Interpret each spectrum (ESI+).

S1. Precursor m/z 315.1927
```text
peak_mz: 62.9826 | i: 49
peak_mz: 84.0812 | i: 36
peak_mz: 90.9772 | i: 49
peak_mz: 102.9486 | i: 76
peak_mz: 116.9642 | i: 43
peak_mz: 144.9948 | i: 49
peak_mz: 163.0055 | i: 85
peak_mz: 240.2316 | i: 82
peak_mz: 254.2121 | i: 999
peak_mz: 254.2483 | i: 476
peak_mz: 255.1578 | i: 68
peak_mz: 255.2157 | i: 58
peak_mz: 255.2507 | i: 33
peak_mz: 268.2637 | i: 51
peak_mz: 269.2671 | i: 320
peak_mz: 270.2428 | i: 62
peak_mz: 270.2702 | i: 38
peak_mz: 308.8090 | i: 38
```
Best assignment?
No confident match or formula. Retention time: 74.5 min.

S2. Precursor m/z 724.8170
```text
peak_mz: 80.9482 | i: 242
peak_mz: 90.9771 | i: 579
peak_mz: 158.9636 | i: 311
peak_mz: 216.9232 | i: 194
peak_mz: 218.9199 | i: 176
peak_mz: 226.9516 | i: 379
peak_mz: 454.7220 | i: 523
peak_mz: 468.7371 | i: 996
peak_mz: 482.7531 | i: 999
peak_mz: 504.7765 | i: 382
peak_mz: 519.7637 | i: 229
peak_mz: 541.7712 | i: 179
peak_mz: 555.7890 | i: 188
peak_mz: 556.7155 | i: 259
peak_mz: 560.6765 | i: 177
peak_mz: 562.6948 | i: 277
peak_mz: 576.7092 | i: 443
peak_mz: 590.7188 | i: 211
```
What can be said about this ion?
No confident match or formula. Retention time: 74.7 min.

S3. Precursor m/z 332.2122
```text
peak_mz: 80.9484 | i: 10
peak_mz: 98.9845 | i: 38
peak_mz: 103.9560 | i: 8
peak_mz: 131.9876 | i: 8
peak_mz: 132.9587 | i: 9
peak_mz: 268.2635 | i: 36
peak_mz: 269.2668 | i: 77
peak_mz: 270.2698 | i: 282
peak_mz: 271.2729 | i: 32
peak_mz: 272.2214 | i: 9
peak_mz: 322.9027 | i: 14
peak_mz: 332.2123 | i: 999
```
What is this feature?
No annotation. Retention time: 74.8 min.

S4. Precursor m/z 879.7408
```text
peak_mz: 67.0550 | i: 121 | label: C5H7+
peak_mz: 81.0705 | i: 136 | label: C6H9+
peak_mz: 83.0862 | i: 122 | label: C6H11+
peak_mz: 90.9772 | i: 416
peak_mz: 95.0861 | i: 170 | label: C7H11+
peak_mz: 97.1018 | i: 149 | label: C7H13+
peak_mz: 121.1014 | i: 123 | label: C9H13+
peak_mz: 135.1170 | i: 106 | label: C10H15+
peak_mz: 158.9638 | i: 230
peak_mz: 216.9224 | i: 291
peak_mz: 218.9203 | i: 125
peak_mz: 226.9514 | i: 374
peak_mz: 547.4717 | i: 323 | label: C33H64NaO4+
peak_mz: 569.4526 | i: 249
peak_mz: 575.5020 | i: 104 | label: C35H68NaO4+
peak_mz: 603.5341 | i: 488 | label: C37H72NaO4+
peak_mz: 625.5172 | i: 445 | label: C39H70NaO4+
peak_mz: 879.7397 | i: 999 | label: C55H100NaO6+ precursor
```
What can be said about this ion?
C55H100NaO6+; most likely C55H100O6 as [M+Na]+. No structure assigned. Class: Glycerolipids. Retention time: 75.0 min.

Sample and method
Source: Bathymodiolus childressi
MS platform: Q Exactive
Preparation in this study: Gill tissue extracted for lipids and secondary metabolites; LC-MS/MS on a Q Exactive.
Run details: material: gill tissue
Project: Bathymodiolus comp
Keywords: metabolomics
MassIVE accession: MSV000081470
